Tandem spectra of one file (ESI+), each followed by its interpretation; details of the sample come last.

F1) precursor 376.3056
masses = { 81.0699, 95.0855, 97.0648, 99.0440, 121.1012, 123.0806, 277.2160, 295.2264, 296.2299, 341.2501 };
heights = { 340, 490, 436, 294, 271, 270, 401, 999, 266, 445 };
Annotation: Likely formula C20H38O5 ([M+NH4]+, ion C20H42NO5+). (p = 0.92). Retention 4.4 min.
Annotated peaks: 295.2264 = C18H31O3+ loss of C2H11NO2; 277.2160 = C18H29O2+ loss of C2H13NO3; 99.0440 = C5H7O2+; 97.0648 = C6H9O+; 95.0855 = C7H11+; 81.0699 = C6H9+

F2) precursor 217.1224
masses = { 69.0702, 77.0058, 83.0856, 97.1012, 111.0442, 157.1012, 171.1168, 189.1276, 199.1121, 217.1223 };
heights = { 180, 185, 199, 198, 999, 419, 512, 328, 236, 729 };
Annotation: The ion is C14H17O2+. (p = 0.99). Retention 4.3 min.
Annotated peaks: 217.1223 = C14H17O2+ precursor; 199.1121 = C14H15O+ loss of H2O; 189.1276 = C13H17O+ loss of CO; 171.1168 = C13H15+ loss of CH2O2; 157.1012 = C12H13+ loss of C2H4O2; 111.0442 = C6H7O2+; 97.1012 = C7H13+; 83.0856 = C6H11+; 69.0702 = C5H9+

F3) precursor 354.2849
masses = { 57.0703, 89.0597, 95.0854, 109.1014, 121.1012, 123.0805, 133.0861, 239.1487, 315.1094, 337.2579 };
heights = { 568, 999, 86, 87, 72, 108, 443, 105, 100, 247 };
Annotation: Likely formula C17H36O6 ([M+NH4]+, ion C17H40NO6+). Likely class: Organooxygen compounds. (p = 0.98). Retention 4.4 min.
Structure candidates for C17H36O6 [M+NH4]+, most likely first: 2-[2-[2-[2-(2-heptoxyethoxy)ethoxy]ethoxy]ethoxy]ethanol, CCCCCCCOCCOCCOCCOCCOCCO: 0.17; CCC(C)CCCOCCOCCOCCOCCOCCO: 0.06; CC(C)CCCCOCCOCCOCCOCCOCCO: 0.05; none of these: 0.72
Annotated peaks: 337.2579 = C17H37O6+ loss of NH3; 239.1487 = C10H23O6+; 133.0861 = C6H13O3+; 109.1014 = C8H13+; 95.0854 = C7H11+; 89.0597 = C4H9O2+; 57.0703 = C4H9+

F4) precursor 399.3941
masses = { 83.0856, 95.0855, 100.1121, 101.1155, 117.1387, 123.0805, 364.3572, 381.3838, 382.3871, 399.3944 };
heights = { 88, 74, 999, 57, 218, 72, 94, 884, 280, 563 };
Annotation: The ion is C24H51N2O2+. (p = 1.00). Retention 4.5 min.
Annotated peaks: 399.3944 = C24H51N2O2+ precursor; 381.3838 = C24H49N2O+ loss of H2O; 364.3572 = C24H46NO+ loss of H2O + NH3; 117.1387 = C6H17N2+; 100.1121 = C6H14N+; 95.0855 = C7H11+; 83.0856 = C6H11+

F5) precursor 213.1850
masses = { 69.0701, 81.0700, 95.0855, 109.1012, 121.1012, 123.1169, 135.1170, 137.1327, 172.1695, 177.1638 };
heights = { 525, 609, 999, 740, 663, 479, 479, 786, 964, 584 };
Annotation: Likely formula C13H24O2 ([M+H]+, ion C13H25O2+). (p = 0.98). Retention 4.5 min.
Annotated peaks: 177.1638 = C13H21+ loss of 2 H2O; 137.1327 = C10H17+ loss of C3H8O2; 135.1170 = C10H15+ loss of C3H10O2; 109.1012 = C8H13+; 95.0855 = C7H11+; 81.0700 = C6H9+; 69.0701 = C5H9+

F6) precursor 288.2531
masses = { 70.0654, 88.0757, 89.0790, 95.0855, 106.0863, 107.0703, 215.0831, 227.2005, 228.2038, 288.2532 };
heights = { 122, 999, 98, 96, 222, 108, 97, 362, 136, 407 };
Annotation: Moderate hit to Lauryl diethanolamide, C(O)CN(CCO)C(=O)CCCCCCCCCCC; C16H33NO3 as [M+H]+. The formula is firmer than the structure. Chain isomers are possible. Retention 4.4 min.
Annotated peaks: 288.2532 = C16H34NO3+ precursor; 227.2005 = C14H27O2+ loss of C2H7NO; 106.0863 = C4H12NO2+; 95.0855 = C7H11+; 88.0757 = C4H10NO+; 70.0654 = C4H8N+

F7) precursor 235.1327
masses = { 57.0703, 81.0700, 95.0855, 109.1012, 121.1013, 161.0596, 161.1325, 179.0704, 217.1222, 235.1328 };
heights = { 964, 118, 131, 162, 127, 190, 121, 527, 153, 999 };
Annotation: The ion is C14H19O3+. (p = 0.99). Retention 4.5 min.
Annotated peaks: 235.1328 = C14H19O3+ precursor; 217.1222 = C14H17O2+ loss of H2O; 179.0704 = C10H11O3+ loss of C4H8; 161.1325 = C12H17+ loss of C2H2O3; 161.0596 = C10H9O2+ loss of C4H10O; 109.1012 = C8H13+; 95.0855 = C7H11+; 81.0700 = C6H9+; 57.0703 = C4H9+

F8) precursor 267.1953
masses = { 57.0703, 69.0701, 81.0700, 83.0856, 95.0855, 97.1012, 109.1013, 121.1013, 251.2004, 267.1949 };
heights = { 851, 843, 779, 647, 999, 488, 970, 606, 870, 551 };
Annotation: Level 3: related to FA 18:2;O, with -C2H6 (-30.0470 Da). Likely C16H26O3, observed as [M+H]+. The formula is firmer than the structure. Retention 4.6 min.
Annotated peaks: 267.1949 = C16H27O3+ precursor; 109.1013 = C8H13+; 97.1012 = C7H13+; 95.0855 = C7H11+; 83.0856 = C6H11+; 81.0700 = C6H9+; 69.0701 = C5H9+; 57.0703 = C4H9+

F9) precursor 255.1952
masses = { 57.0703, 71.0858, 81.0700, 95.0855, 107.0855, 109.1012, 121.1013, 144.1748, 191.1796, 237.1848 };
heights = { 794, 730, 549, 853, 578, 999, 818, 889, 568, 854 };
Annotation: The ion is C15H27O3+. (p = 1.00). Retention 4.5 min.
Annotated peaks: 237.1848 = C15H25O2+ loss of H2O; 191.1796 = C14H23+ loss of CH2O2 + H2O; 109.1012 = C8H13+; 107.0855 = C8H11+; 95.0855 = C7H11+; 81.0700 = C6H9+; 71.0858 = C5H11+; 57.0703 = C4H9+

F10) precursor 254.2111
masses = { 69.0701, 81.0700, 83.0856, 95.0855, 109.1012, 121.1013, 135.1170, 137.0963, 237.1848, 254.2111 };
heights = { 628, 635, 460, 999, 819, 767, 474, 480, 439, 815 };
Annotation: The ion is C15H28NO2+. (p = 1.00). Retention 4.4 min.
Annotated peaks: 254.2111 = C15H28NO2+ precursor; 237.1848 = C15H25O2+ loss of NH3; 137.0963 = C9H13O+; 135.1170 = C10H15+; 109.1012 = C8H13+; 95.0855 = C7H11+; 83.0856 = C6H11+; 81.0700 = C6H9+; 69.0701 = C5H9+

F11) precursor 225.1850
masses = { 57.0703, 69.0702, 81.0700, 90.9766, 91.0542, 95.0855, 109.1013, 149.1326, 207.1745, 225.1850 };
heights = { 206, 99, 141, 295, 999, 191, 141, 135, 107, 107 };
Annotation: The ion is C14H25O2+. (p = 0.99). Retention 4.5 min.
Annotated peaks: 225.1850 = C14H25O2+ precursor; 207.1745 = C14H23O+ loss of H2O; 149.1326 = C11H17+ loss of C3H8O2; 109.1013 = C8H13+; 95.0855 = C7H11+; 91.0542 = C7H7+; 81.0700 = C6H9+; 69.0702 = C5H9+; 57.0703 = C4H9+

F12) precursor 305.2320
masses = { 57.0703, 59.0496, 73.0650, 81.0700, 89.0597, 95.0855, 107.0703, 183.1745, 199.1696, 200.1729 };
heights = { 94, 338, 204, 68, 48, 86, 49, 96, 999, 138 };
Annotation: Likely formula C16H32O5 ([M+H]+, ion C16H33O5+). (p = 0.93). Retention 4.5 min.
Structure candidates for C16H32O5 [M+H]+, most likely first: 2-[2-(2-hydroxyethoxy)ethoxy]ethyl decanoate, CCCCCCCCCC(=O)OCCOCCOCCO: 0.19; none of these: 0.81
Annotated peaks: 199.1696 = C12H23O2+; 183.1745 = C12H23O+; 107.0703 = C4H11O3+; 95.0855 = C7H11+; 89.0597 = C4H9O2+; 81.0700 = C6H9+; 73.0650 = C4H9O+; 59.0496 = C3H7O+; 57.0703 = C4H9+

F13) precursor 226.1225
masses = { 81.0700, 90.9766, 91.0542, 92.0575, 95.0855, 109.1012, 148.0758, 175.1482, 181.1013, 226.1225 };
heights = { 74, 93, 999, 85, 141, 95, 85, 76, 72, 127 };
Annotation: The ion is C15H16NO+. (p = 1.00). Retention 4.4 min.
Annotated peaks: 226.1225 = C15H16NO+ precursor; 181.1013 = C14H13+ loss of CH3NO; 148.0758 = C9H10NO+ loss of C6H6; 95.0855 = C7H11+; 91.0542 = C7H7+; 81.0700 = C6H9+

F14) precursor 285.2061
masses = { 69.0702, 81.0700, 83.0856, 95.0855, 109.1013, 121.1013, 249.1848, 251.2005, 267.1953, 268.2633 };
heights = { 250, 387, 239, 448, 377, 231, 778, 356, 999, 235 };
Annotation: Likely formula C16H28O4 ([M+H]+, ion C16H29O4+). (p = 0.78). Retention 4.5 min.
Annotated peaks: 267.1953 = C16H27O3+ loss of H2O; 249.1848 = C16H25O2+ loss of 2 H2O; 109.1013 = C8H13+; 95.0855 = C7H11+; 83.0856 = C6H11+; 81.0700 = C6H9+; 69.0702 = C5H9+

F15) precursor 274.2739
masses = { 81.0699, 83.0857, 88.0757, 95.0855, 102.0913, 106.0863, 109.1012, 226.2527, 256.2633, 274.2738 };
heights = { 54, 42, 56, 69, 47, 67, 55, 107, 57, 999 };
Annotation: The ion is C16H36NO2+. (p = 1.00). Retention 4.4 min.
Annotated peaks: 274.2738 = C16H36NO2+ precursor; 256.2633 = C16H34NO+ loss of H2O; 226.2527 = C15H32N+ loss of CH4O2; 109.1012 = C8H13+; 95.0855 = C7H11+; 83.0857 = C6H11+; 81.0699 = C6H9+

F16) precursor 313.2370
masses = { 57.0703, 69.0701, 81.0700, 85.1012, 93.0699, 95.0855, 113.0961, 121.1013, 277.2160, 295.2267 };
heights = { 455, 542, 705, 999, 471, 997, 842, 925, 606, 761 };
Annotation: Level 3: related to FA 18:3;O, with +H2O (+18.0106 Da). That gives C18H33O4+. Probably water added: a hydrated form, or a less dehydrated ion of the same compound; the site is not known. The formula is firmer than the structure. Retention 4.4 min.
Annotated peaks: 295.2267 = C18H31O3+ loss of H2O; 277.2160 = C18H29O2+ loss of 2 H2O; 113.0961 = C7H13O+; 95.0855 = C7H11+; 93.0699 = C7H9+; 85.1012 = C6H13+; 81.0700 = C6H9+; 69.0701 = C5H9+; 57.0703 = C4H9+

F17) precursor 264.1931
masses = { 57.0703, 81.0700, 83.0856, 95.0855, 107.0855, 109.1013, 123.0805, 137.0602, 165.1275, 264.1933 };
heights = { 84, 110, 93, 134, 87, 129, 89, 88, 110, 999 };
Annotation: The ion is C14H27NNaO2+. Another ion of the same compound would help confirm this. (p = 0.95). Retention 4.5 min.
Annotated peaks: 264.1933 = C14H27NNaO2+ precursor; 165.1275 = C11H17O+ loss of C3H10NNaO; 109.1013 = C8H13+; 107.0855 = C8H11+; 95.0855 = C7H11+; 83.0856 = C6H11+; 81.0700 = C6H9+; 57.0703 = C4H9+

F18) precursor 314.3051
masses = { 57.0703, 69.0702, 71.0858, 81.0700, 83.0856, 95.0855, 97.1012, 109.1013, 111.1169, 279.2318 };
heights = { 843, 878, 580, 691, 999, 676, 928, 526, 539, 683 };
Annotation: The ion is C19H40NO2+. (p = 0.99). Retention 4.6 min.
Annotated peaks: 111.1169 = C8H15+; 109.1013 = C8H13+; 97.1012 = C7H13+; 95.0855 = C7H11+; 83.0856 = C6H11+; 81.0700 = C6H9+; 71.0858 = C5H11+; 69.0702 = C5H9+; 57.0703 = C4H9+

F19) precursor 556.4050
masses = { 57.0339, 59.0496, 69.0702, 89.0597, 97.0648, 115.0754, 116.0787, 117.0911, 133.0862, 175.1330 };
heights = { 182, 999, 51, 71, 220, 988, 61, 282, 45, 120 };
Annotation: Likely formula C27H54O10 ([M+NH4]+, ion C27H58NO10+). Likely class: Organooxygen compounds. (p = 0.94). Retention 4.4 min.
Structure candidates for C27H54O10 [M+NH4]+, most likely first: CC(O)COC(C)COC(C)COC(C)COC(C)COC(C)COC(C)COC(C)COCC1CO1 (in silico): 0.11; CC(CO)OCC(C)OCC(C)OCC(C)OCC(C)OCC(C)OCC(C)OCC(C)OCC1CO1 (in silico): 0.03; none of these: 0.86
Annotated peaks: 175.1330 = C9H19O3+; 133.0862 = C6H13O3+; 117.0911 = C6H13O2+; 115.0754 = C6H11O2+; 97.0648 = C6H9O+; 89.0597 = C4H9O2+; 69.0702 = C5H9+; 59.0496 = C3H7O+; 57.0339 = C3H5O+

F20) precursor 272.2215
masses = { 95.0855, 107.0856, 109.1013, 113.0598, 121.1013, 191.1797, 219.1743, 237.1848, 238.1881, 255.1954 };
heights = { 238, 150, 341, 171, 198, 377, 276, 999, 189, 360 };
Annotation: The ion is C15H30NO3+. (p = 1.00). Retention 4.5 min.
Annotated peaks: 255.1954 = C15H27O3+ loss of NH3; 237.1848 = C15H25O2+ loss of H2O + NH3; 219.1743 = C15H23O+ loss of 2 H2O + NH3; 191.1797 = C14H23+ loss of CH7NO3; 113.0598 = C6H9O2+; 109.1013 = C8H13+; 107.0856 = C8H11+; 95.0855 = C7H11+

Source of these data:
Acquired on: Q Exactive
Sample: run type: blank
Data set: Schizophrenia and aging study
